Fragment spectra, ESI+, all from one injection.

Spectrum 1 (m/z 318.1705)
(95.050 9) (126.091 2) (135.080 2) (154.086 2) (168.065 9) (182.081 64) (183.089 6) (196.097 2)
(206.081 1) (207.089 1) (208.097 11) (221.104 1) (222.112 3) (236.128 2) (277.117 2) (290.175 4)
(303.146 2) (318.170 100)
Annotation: Composition C18H24NO4+; not identified further. Elutes at 401 s.
Assigned peaks: 95.050 = C6H7O+; 168.065 = C8H10NO3+; 182.081 = C9H12NO3+; 208.097 = C11H14NO3+; 222.112 = C12H16NO3+ (C6H8O lost); 290.175 = C17H24NO3+ (CO lost); 318.170 = precursor

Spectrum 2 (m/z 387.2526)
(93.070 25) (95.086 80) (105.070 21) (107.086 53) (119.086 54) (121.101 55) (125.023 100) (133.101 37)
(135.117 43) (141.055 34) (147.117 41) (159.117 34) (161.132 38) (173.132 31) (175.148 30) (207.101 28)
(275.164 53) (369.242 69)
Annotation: Composition C24H35O4+; not identified further. Elutes at 401 s.
Assigned peaks: 93.070 = C7H9+; 95.086 = C7H11+; 105.070 = C8H9+; 107.086 = C8H11+; 119.086 = C9H11+; 121.101 = C9H13+; 125.023 = C6H5O3+; 133.101 = C10H13+; 135.117 = C10H15+; 141.055 = C7H9O3+; 147.117 = C11H15+; 159.117 = C12H15+; 161.132 = C12H17+; 173.132 = C13H17+; 175.148 = C13H19+; 207.101 = C12H15O3+; 275.164 = C17H23O3+; 369.242 = C24H33O3+ (H2O lost)

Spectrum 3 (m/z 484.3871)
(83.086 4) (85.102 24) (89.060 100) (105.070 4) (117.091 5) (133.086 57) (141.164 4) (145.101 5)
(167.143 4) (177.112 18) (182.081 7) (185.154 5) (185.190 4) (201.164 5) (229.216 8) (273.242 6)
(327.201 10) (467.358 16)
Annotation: C24H54NO8+; most likely C24H50O8 as [M+NH4]+. No structure assigned. Elutes at 399 s.
Assigned peaks: 85.102 = C6H13+; 89.060 = C4H9O2+; 117.091 = C6H13O2+; 133.086 = C6H13O3+; 141.164 = C10H21+; 145.101 = C11H13+; 177.112 = C8H17O4+; 182.081 = C9H12NO3+; 185.154 = C11H21O2+; 201.164 = C15H21+; 229.216 = C14H29O2+; 327.201 = C14H31O8+; 467.358 = C24H51O8+ (NH3 lost)
Structure candidates for C24H50O8 [M+NH4]+, most likely first: CCCCCCCCCCOCCOCCOCCOCCOCCOCCOCCO: 0.50; not listed: 0.50

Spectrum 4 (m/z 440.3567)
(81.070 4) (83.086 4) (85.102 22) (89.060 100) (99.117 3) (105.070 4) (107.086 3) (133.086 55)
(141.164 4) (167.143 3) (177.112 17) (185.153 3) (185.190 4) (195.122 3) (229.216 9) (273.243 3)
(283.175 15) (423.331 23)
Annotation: C22H50NO7+; most likely C22H46O7 as [M+NH4]+. No structure assigned. Elutes at 399 s.
Assigned peaks: 85.102 = C6H13+; 89.060 = C4H9O2+; 133.086 = C6H13O3+; 177.112 = C8H17O4+; 229.216 = C14H29O2+; 283.175 = C12H27O7+; 423.331 = C22H47O7+ (NH3 lost)
Structure candidates for C22H46O7 [M+NH4]+, most likely first: CCCCCCCCCCOCCOCCOCCOCCOCCOCCO: 0.45; CC(C)CCCCCCCOCCOCCOCCOCCOCCOCCO: 0.06; not listed: 0.49

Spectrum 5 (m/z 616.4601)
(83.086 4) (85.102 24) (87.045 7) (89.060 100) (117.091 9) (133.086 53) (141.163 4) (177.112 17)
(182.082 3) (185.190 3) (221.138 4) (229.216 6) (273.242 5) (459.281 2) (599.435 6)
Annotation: Level 3: related to the [M+NH4]+ ion of Polidocanol, CCCCCCCCCCCCOCCOCCOCCOCCOCCOCCOCCOCCOCCO, with +O (+15.9949 Da). (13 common, 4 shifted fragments) Likely C30H62O11, observed as [M+NH4]+. Suggests an extra oxygen (hydroxylated or oxidized form). Treat the relationship as a lead only. Elutes at 398 s.
Assigned peaks: 83.086 = C6H11+; 85.102 = C6H13+; 87.045 = C4H7O2+; 89.060 = C4H9O2+; 117.091 = C6H13O2+; 133.086 = C6H13O3+; 177.112 = C8H17O4+; 185.190 = C12H25O+; 221.138 = C10H21O5+; 229.216 = C14H29O2+; 273.242 = C16H33O3+; 599.435 = C30H63O11+ (NH3 lost)

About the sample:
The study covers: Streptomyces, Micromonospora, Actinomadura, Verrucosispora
Acquired on: Q Exactive
Study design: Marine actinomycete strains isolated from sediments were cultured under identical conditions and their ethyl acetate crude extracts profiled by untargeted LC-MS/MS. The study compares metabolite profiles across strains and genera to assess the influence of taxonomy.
Method: Q Exactive, C18, positive mode
Time: 7 days
Extract: ethyl acetate
Medium: medium A1
Material: bacterial culture crude extract
Strain: PTE-034
Dataset: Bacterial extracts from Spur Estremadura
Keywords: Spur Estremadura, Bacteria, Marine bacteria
